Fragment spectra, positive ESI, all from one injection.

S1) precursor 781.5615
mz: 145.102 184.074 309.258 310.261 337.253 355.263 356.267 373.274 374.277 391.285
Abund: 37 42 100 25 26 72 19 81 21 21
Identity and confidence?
[2M+H]+ of C24H38O4. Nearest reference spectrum 12-Ketolithocholic acid, CC(CCC(=O)O)C1CCC2C3CCC4CC(O)CCC4(C)C3CC(=O)C12C; the fit is partial, so an isomer is as likely. Observed at 282 s.
Peak formulas, by exact mass: m/z 309.258 C23H33+; m/z 337.253 C24H33O+; m/z 355.263 C24H35O2+; m/z 373.274 C24H37O3+; m/z 391.285 C24H39O4+

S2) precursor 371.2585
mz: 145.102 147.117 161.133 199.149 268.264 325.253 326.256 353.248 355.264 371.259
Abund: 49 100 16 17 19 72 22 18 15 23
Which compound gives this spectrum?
The ion is C24H35O3+. Class: Steroids and steroid derivatives. Observed at 286 s.
Peak formulas, by exact mass: m/z 145.102 C11H13+; m/z 147.117 C11H15+; m/z 161.133 C12H17+; m/z 199.149 C15H19+; m/z 325.253 C23H33O+ (loss of CH2O2); m/z 353.248 C24H33O2+ (loss of H2O); m/z 371.259 C24H35O3+ precursor

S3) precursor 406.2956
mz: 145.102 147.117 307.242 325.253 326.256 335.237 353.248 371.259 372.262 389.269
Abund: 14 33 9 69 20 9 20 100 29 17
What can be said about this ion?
The ion is C24H40NO4+. Observed at 287 s.
Peak formulas, by exact mass: m/z 145.102 C11H13+; m/z 147.117 C11H15+; m/z 307.242 C23H31+ (loss of CH9NO4); m/z 325.253 C23H33O+ (loss of CH7NO3); m/z 335.237 C24H31O+ (loss of H9NO3); m/z 353.248 C24H33O2+ (loss of 2 H2O + NH3); m/z 371.259 C24H35O3+ (loss of H2O + NH3); m/z 389.269 C24H37O4+ (loss of NH3)

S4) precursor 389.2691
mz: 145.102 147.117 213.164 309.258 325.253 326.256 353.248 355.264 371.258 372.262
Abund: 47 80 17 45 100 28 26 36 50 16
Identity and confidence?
Level 3: related to the [M+H-H2O]+ ion of 12-Ketolithocholic acid, CC(CCC(=O)O)C1CCC2C3CCC4CC(O)CCC4(C)C3CC(=O)C12C, with +O (+15.9949 Da). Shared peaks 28, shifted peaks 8. That gives C24H37O4+. The link is tentative. Possibly an in-source product of S3. Observed at 287 s.
Peak formulas, by exact mass: m/z 145.102 C11H13+; m/z 147.117 C11H15+; m/z 213.164 C16H21+; m/z 309.258 C23H33+ (loss of CH4O4); m/z 325.253 C23H33O+ (loss of CH2O2 + H2O); m/z 353.248 C24H33O2+ (loss of 2 H2O); m/z 371.258 C24H35O3+ (loss of H2O)

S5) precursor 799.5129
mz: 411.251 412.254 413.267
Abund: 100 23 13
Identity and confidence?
The ion is C48H72NaO8+. Observed at 288 s.
Peak formulas, by exact mass: m/z 411.251 C24H36NaO4+; m/z 413.267 C24H38NaO4+

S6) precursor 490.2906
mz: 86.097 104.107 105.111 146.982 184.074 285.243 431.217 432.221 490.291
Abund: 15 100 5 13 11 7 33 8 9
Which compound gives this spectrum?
Lipid LPC 14:0 (C22H46NO7P, [M+Na]+), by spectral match. Branching and the place of the chain on the backbone are not determined. Observed at 290 s.
Peak formulas, by exact mass: m/z 86.097 C5H12N+; m/z 104.107 C5H14NO+; m/z 146.982 C2H5NaO4P+; m/z 285.243 C17H33O3+; m/z 431.217 C19H37NaO7P+ (loss of C3H9N); m/z 490.291 C22H46NNaO7P+ precursor

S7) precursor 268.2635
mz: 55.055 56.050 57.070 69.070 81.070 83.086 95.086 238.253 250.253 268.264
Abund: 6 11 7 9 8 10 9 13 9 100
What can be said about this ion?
The ion is C17H34NO+. Observed at 290 s.
Peak formulas, by exact mass: m/z 55.055 C4H7+; m/z 56.050 C3H6N+; m/z 57.070 C4H9+; m/z 69.070 C5H9+; m/z 81.070 C6H9+; m/z 83.086 C6H11+; m/z 95.086 C7H11+; m/z 238.253 C16H32N+ (loss of CH2O); m/z 250.253 C17H32N+ (loss of H2O); m/z 268.264 C17H34NO+ precursor

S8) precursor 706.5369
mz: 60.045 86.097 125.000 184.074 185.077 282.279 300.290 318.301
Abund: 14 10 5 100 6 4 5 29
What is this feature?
phosphatidylcholine; PC 30:0; C38H76NO8P; [M+H]+. Observed at 291 s.
Peak formulas, by exact mass: m/z 60.045 C2H6NO+; m/z 86.097 C5H12N+; m/z 125.000 C2H6O4P+; m/z 184.074 C5H15NO4P+; m/z 282.279 C18H36NO+; m/z 300.290 C18H38NO2+; m/z 318.301 C18H40NO3+

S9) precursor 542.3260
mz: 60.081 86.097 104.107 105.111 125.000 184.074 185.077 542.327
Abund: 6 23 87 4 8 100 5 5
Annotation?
LPC 20:5, C28H48NO7P, [M+H]+; lysophosphatidylcholine by its class-specific fragments. Observed at 293 s.
Peak formulas, by exact mass: m/z 60.081 C3H10N+; m/z 86.097 C5H12N+; m/z 104.107 C5H14NO+; m/z 125.000 C2H6O4P+; m/z 184.074 C5H15NO4P+; m/z 542.327 C28H49NO7P+ precursor

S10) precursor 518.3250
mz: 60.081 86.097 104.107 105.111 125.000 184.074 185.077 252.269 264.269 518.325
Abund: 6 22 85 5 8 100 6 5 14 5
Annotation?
[M+H]+ of LPC 18:3, C26H48NO7P (rule-based lipid annotation). Observed at 293 s.
Peak formulas, by exact mass: m/z 60.081 C3H10N+; m/z 86.097 C5H12N+; m/z 104.107 C5H14NO+; m/z 125.000 C2H6O4P+; m/z 184.074 C5H15NO4P+; m/z 252.269 C17H34N+; m/z 264.269 C18H34N+; m/z 518.325 C26H49NO7P+ precursor

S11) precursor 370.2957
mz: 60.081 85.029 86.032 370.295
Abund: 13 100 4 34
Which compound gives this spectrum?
Fragments are those of a acylcarnitine. Mass fits CAR 14:1, C21H39NO4, as [M+H]+. Observed at 294 s.
Peak formulas, by exact mass: m/z 60.081 C3H10N+; m/z 85.029 C4H5O2+; m/z 370.295 C21H40NO4+ precursor

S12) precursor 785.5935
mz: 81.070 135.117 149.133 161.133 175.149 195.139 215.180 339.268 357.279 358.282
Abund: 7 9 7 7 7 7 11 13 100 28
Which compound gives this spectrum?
The ion is C48H81O8+. Observed at 296 s.
Peak formulas, by exact mass: m/z 81.070 C6H9+; m/z 135.117 C10H15+; m/z 149.133 C11H17+; m/z 161.133 C12H17+; m/z 175.149 C13H19+; m/z 195.139 C12H19O2+; m/z 215.180 C16H23+; m/z 339.268 C24H35O+; m/z 357.279 C24H37O2+
Candidates for C24H40O4 [2M+H]+, with the chance of each: Deoxycholic acid, CC(CCC(=O)O)C1CCC2C3CCC4CC(O)CCC4(C)C3CC(O)C12C, p=30%; ChenoDeoxyCholic acid, CC(CCC(=O)O)C1CCC2C3C(O)CC4CC(O)CCC4(C)C3CCC12C, p=13%; Hyodeoxycholic acid, CC(CCC(=O)O)C1CCC2C3CC(O)C4CC(O)CCC4(C)C3CCC12C, p=5%; CC(CCC(=O)O)C1CCC2C3CCC4CC(O)CCC4(C)C3C(O)CC12C, p=4%; 1beta,3alpha-Dihydroxy-5beta-cholan-24-oic Acid, CC(CCC(=O)O)C1CCC2C3CCC4CC(O)CC(O)C4(C)C3CCC12C, p=3%; something else, p=45%

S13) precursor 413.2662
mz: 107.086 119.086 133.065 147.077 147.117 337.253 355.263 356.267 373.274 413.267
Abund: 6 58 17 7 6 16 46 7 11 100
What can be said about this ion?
The ion is C24H38NaO4+. Observed at 298 s.
Peak formulas, by exact mass: m/z 107.086 C8H11+; m/z 119.086 C9H11+; m/z 133.065 C9H9O+; m/z 147.117 C11H15+; m/z 337.253 C24H33O+ (loss of H5NaO3); m/z 355.263 C24H35O2+ (loss of H3NaO2); m/z 373.274 C24H37O3+ (loss of HNaO); m/z 413.267 C24H38NaO4+ precursor

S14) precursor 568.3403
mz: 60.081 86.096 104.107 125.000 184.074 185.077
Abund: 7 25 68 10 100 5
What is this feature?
lysophosphatidylcholine; LPC 22:6; C30H50NO7P; [M+H]+. Double-bond position and branching are not determined. Observed at 300 s.
Peak formulas, by exact mass: m/z 60.081 C3H10N+; m/z 86.096 C5H12N+; m/z 104.107 C5H14NO+; m/z 125.000 C2H6O4P+; m/z 184.074 C5H15NO4P+

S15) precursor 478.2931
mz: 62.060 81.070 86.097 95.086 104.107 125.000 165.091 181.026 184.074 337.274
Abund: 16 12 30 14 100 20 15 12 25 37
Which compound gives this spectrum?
The ion is C23H45NO7P+. Observed at 301 s.
Peak formulas, by exact mass: m/z 62.060 C2H8NO+; m/z 81.070 C6H9+; m/z 86.097 C5H12N+; m/z 95.086 C7H11+; m/z 104.107 C5H14NO+; m/z 125.000 C2H6O4P+; m/z 165.091 C10H13O2+; m/z 181.026 C5H10O5P+; m/z 184.074 C5H15NO4P+; m/z 337.274 C21H37O3+

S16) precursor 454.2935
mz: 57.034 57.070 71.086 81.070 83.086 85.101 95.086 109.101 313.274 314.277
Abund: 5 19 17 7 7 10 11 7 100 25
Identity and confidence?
LPE 16:0, C21H44NO7P, [M+H]+; lysophosphatidylethanolamine by its class-specific fragments. Observed at 303 s.
Peak formulas, by exact mass: m/z 57.034 C3H5O+; m/z 57.070 C4H9+; m/z 71.086 C5H11+; m/z 81.070 C6H9+; m/z 83.086 C6H11+; m/z 85.101 C6H13+; m/z 95.086 C7H11+; m/z 109.101 C8H13+; m/z 313.274 C19H37O3+

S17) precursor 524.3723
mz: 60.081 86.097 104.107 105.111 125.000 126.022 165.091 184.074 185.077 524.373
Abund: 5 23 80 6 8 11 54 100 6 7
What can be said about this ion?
lysophosphatidylcholine; LPC 18:0; C26H54NO7P; [M+H]+. Observed at 304 s.
Peak formulas, by exact mass: m/z 60.081 C3H10N+; m/z 86.097 C5H12N+; m/z 104.107 C5H14NO+; m/z 125.000 C2H6O4P+; m/z 165.091 C10H13O2+; m/z 184.074 C5H15NO4P+; m/z 524.373 C26H55NO7P+ precursor

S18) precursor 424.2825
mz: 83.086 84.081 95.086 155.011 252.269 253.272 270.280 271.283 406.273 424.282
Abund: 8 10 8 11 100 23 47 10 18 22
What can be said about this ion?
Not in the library, but it fragments like LPE O-16:1 offset by -14.0157 = -CH2. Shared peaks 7, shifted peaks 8. That gives C20H42NO6P ([M+H]+). The link is tentative. Observed at 304 s.
Peak formulas, by exact mass: m/z 83.086 C6H11+; m/z 84.081 C5H10N+; m/z 95.086 C7H11+; m/z 155.011 C3H8O5P+; m/z 252.269 C17H34N+; m/z 270.280 C17H36NO+; m/z 406.273 C20H41NO5P+ (loss of H2O); m/z 424.282 C20H43NO6P+ precursor

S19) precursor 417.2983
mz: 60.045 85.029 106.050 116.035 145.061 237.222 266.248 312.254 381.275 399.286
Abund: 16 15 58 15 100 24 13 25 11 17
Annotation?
Likely formula C21H40N2O6 ([M+H]+, ion C21H41N2O6+). Observed at 304 s.
Peak formulas, by exact mass: m/z 60.045 C2H6NO+; m/z 85.029 C4H5O2+; m/z 106.050 C3H8NO3+; m/z 116.035 C4H6NO3+; m/z 145.061 C5H9N2O3+; m/z 237.222 C16H29O+; m/z 266.248 C17H32NO+; m/z 312.254 C18H34NO3+; m/z 381.275 C21H37N2O4+ (loss of 2 H2O); m/z 399.286 C21H39N2O5+ (loss of H2O)
Candidates for C21H40N2O6 [M+H]+, with the chance of each: CCCCCCCCCCCCCC(O)CC(=O)NCC(=O)NC(CO)C(=O)O (in silico), p=15%; CC(C)CCCCCCCCCCC(O)CC(=O)NCC(=O)NC(CO)C(=O)O (in silico), p=6%; something else, p=79%

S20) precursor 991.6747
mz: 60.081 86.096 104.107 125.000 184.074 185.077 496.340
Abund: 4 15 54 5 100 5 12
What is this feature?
The ion is C48H101N2O14P2+. Class: Glycerophospholipids. Observed at 305 s.
Peak formulas, by exact mass: m/z 60.081 C3H10N+; m/z 86.096 C5H12N+; m/z 104.107 C5H14NO+; m/z 125.000 C2H6O4P+; m/z 184.074 C5H15NO4P+; m/z 496.340 C24H51NO7P+

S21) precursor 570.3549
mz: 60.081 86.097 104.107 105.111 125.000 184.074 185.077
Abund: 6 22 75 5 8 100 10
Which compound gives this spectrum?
lysophosphatidylcholine; LPC 22:5; C30H52NO7P; [M+H]+. Observed at 306 s.
Peak formulas, by exact mass: m/z 60.081 C3H10N+; m/z 86.097 C5H12N+; m/z 104.107 C5H14NO+; m/z 125.000 C2H6O4P+; m/z 184.074 C5H15NO4P+

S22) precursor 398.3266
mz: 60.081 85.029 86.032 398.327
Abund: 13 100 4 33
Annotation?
The ion is C23H44NO4+. Observed at 309 s.
Peak formulas, by exact mass: m/z 60.081 C3H10N+; m/z 85.029 C4H5O2+; m/z 398.327 C23H44NO4+ precursor

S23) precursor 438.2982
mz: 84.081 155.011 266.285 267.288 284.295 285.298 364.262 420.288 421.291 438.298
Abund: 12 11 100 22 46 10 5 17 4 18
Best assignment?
[M+H]+ of C21H44NO6P. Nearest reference: LPE O-16:1; the fit is partial. Observed at 310 s.
Peak formulas, by exact mass: m/z 84.081 C5H10N+; m/z 155.011 C3H8O5P+; m/z 266.285 C18H36N+; m/z 284.295 C18H38NO+; m/z 364.262 C18H39NO4P+ (loss of C3H6O2); m/z 420.288 C21H43NO5P+ (loss of H2O); m/z 438.298 C21H45NO6P+ precursor

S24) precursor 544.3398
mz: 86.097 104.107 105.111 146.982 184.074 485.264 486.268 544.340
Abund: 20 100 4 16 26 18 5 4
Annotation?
C26H52NO7P, seen as [M+Na]+: LPC 18:1. Double-bond position and branching are not determined. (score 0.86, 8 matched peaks). Observed at 311 s.
Peak formulas, by exact mass: m/z 86.097 C5H12N+; m/z 104.107 C5H14NO+; m/z 146.982 C2H5NaO4P+; m/z 485.264 C23H43NaO7P+ (loss of C3H9N); m/z 544.340 C26H52NNaO7P+ precursor

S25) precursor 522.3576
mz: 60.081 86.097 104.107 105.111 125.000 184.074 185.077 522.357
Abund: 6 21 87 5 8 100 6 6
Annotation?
Lipid: LPC 18:1 (C26H52NO7P, [M+H]+). Observed at 312 s.
Peak formulas, by exact mass: m/z 60.081 C3H10N+; m/z 86.097 C5H12N+; m/z 104.107 C5H14NO+; m/z 125.000 C2H6O4P+; m/z 184.074 C5H15NO4P+; m/z 522.357 C26H53NO7P+ precursor

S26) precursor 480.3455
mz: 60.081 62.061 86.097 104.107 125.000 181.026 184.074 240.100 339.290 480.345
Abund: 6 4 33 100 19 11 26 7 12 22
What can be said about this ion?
The ion is C24H51NO6P+. Observed at 312 s.
Peak formulas, by exact mass: m/z 60.081 C3H10N+; m/z 62.061 C2H8NO+; m/z 86.097 C5H12N+; m/z 104.107 C5H14NO+; m/z 125.000 C2H6O4P+; m/z 181.026 C5H10O5P+; m/z 184.074 C5H15NO4P+; m/z 240.100 C8H19NO5P+; m/z 339.290 C21H39O3+; m/z 480.345 C24H51NO6P+ precursor

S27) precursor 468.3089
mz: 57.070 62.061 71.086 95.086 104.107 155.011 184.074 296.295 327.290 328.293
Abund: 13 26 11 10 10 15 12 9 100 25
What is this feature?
The ion is C22H47NO7P+. Class: Glycerophospholipids. Observed at 312 s.
Peak formulas, by exact mass: m/z 57.070 C4H9+; m/z 62.061 C2H8NO+; m/z 71.086 C5H11+; m/z 95.086 C7H11+; m/z 104.107 C5H14NO+; m/z 155.011 C3H8O5P+; m/z 184.074 C5H15NO4P+; m/z 296.295 C19H38NO+; m/z 327.290 C20H39O3+

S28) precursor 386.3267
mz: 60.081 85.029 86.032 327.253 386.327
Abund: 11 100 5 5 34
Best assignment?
Level 3: CAR 15:0 | C22H43NO4 | [M+H]+. Observed at 313 s.
Peak formulas, by exact mass: m/z 60.081 C3H10N+; m/z 85.029 C4H5O2+; m/z 327.253 C19H35O4+ (loss of C3H9N); m/z 386.327 C22H44NO4+ precursor

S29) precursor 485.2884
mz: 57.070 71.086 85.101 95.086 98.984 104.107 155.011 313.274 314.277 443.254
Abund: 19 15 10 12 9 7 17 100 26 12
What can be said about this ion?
Level 3: C22H45O9P | [M+H]+ | LPG 16:0 or isomer. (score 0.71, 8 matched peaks). Observed at 313 s.
Peak formulas, by exact mass: m/z 155.011 C3H8O5P+; m/z 313.274 C19H37O3+

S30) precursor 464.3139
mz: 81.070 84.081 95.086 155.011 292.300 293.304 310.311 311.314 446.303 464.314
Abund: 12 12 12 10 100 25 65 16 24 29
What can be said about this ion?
Likely formula C23H46NO6P ([M+H]+, ion C23H47NO6P+). Class: Glycerophospholipids. Observed at 314 s.
Peak formulas, by exact mass: m/z 81.070 C6H9+; m/z 84.081 C5H10N+; m/z 95.086 C7H11+; m/z 155.011 C3H8O5P+; m/z 292.300 C20H38N+; m/z 310.311 C20H40NO+; m/z 446.303 C23H45NO5P+ (loss of H2O); m/z 464.314 C23H47NO6P+ precursor
Candidates for C23H46NO6P [M+H]+, with the chance of each: CCCCCC=CCC=CCCCCCCCCNCCOP(=O)(O)OCC(O)CO (in silico), p=13%; something else, p=87%

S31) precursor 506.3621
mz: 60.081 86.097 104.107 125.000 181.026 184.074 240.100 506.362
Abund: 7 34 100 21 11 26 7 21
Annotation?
[M+H]+ of LPC O-18:2, C26H52NO6P. Observed at 316 s.
Peak formulas, by exact mass: m/z 60.081 C3H10N+; m/z 86.097 C5H12N+; m/z 104.107 C5H14NO+; m/z 125.000 C2H6O4P+; m/z 181.026 C5H10O5P+; m/z 184.074 C5H15NO4P+; m/z 240.100 C8H19NO5P+; m/z 506.362 C26H53NO6P+ precursor

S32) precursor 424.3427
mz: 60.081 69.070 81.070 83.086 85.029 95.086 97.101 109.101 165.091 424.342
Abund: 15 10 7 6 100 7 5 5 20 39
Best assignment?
The ion is C25H46NO4+. Observed at 316 s.
Peak formulas, by exact mass: m/z 60.081 C3H10N+; m/z 69.070 C5H9+; m/z 81.070 C6H9+; m/z 83.086 C6H11+; m/z 85.029 C4H5O2+; m/z 95.086 C7H11+; m/z 97.101 C7H13+; m/z 109.101 C8H13+; m/z 165.091 C10H13O2+; m/z 424.342 C25H46NO4+ precursor

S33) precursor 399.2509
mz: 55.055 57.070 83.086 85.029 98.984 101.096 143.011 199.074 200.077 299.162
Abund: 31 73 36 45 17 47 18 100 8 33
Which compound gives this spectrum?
Tri(butoxyethyl)phosphate, CCCCOCCOP(=O)(OCCOCCCC)OCCOCCCC; C18H39O7P, [M+H]+. No standard was run. Class: Organic phosphoric acids and derivatives. Observed at 316 s.
Peak formulas, by exact mass: m/z 55.055 C4H7+; m/z 57.070 C4H9+; m/z 83.086 C6H11+; m/z 85.029 C4H5O2+; m/z 98.984 H4O4P+; m/z 101.096 C6H13O+; m/z 143.011 C2H8O5P+; m/z 199.074 C6H16O5P+; m/z 299.162 C12H28O6P+
Candidates for C18H39O7P [M+H]+, with the chance of each: Tri(butoxyethyl)phosphate, CCCCOCCOP(=O)(OCCOCCCC)OCCOCCCC, p=95%; something else, p=5%

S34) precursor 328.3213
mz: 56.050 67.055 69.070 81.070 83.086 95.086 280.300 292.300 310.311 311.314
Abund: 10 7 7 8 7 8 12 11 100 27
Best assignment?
Level 3: related to SPB 17:1;O2, with +C3H6 (+42.0470 Da). 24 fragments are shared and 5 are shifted. That gives C20H41NO2 ([M+H]+). Suggests C3H6 more (longer chain). Treat the relationship as a lead only. Observed at 318 s.
Peak formulas, by exact mass: m/z 56.050 C3H6N+; m/z 67.055 C5H7+; m/z 69.070 C5H9+; m/z 81.070 C6H9+; m/z 83.086 C6H11+; m/z 95.086 C7H11+; m/z 280.300 C19H38N+ (loss of CH4O2); m/z 292.300 C20H38N+ (loss of 2 H2O); m/z 310.311 C20H40NO+ (loss of H2O)

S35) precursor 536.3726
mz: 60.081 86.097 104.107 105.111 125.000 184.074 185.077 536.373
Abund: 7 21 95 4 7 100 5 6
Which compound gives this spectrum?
Level 3: LPC 19:1 | C27H54NO7P | [M+H]+. The chain is known only by its carbons and double bonds. Observed at 318 s.
Peak formulas, by exact mass: m/z 60.081 C3H10N+; m/z 86.097 C5H12N+; m/z 104.107 C5H14NO+; m/z 125.000 C2H6O4P+; m/z 184.074 C5H15NO4P+; m/z 536.373 C27H55NO7P+ precursor

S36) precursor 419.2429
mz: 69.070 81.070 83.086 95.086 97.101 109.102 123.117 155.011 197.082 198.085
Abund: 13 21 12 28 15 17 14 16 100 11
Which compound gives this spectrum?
The ion is C24H35O6+. Observed at 319 s.
Peak formulas, by exact mass: m/z 69.070 C5H9+; m/z 81.070 C6H9+; m/z 83.086 C6H11+; m/z 95.086 C7H11+; m/z 97.101 C7H13+; m/z 109.102 C8H13+; m/z 123.117 C9H15+; m/z 197.082 C10H13O4+

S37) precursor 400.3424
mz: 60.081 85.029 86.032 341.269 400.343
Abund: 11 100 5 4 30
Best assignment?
The ion is C23H46NO4+. Class: Fatty Acyls. Observed at 321 s.
Peak formulas, by exact mass: m/z 60.081 C3H10N+; m/z 85.029 C4H5O2+; m/z 341.269 C20H37O4+ (loss of C3H9N); m/z 400.343 C23H46NO4+ precursor

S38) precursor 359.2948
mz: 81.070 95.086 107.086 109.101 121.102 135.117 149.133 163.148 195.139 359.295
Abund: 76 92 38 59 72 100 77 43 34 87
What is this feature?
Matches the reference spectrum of Lithocholic acid. Formula C24H40O3, ion [M+H-H2O]+, structure CC(CCC(=O)O)C1CCC2C3CCC4CC(O)CCC4(C)C3CCC12C. Observed at 321 s.
Peak formulas, by exact mass: m/z 81.070 C6H9+; m/z 95.086 C7H11+; m/z 107.086 C8H11+; m/z 109.101 C8H13+; m/z 121.102 C9H13+; m/z 135.117 C10H15+; m/z 149.133 C11H17+; m/z 163.148 C12H19+; m/z 195.139 C12H19O2+; m/z 359.295 C24H39O2+ precursor

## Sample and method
Species: Mus musculus
Mass spectrometer: Q-Exactive
Preparation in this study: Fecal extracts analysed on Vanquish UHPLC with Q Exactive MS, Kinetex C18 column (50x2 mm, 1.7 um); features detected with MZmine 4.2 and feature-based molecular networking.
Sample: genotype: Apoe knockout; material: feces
Title: ApoEKO IHC mousegut
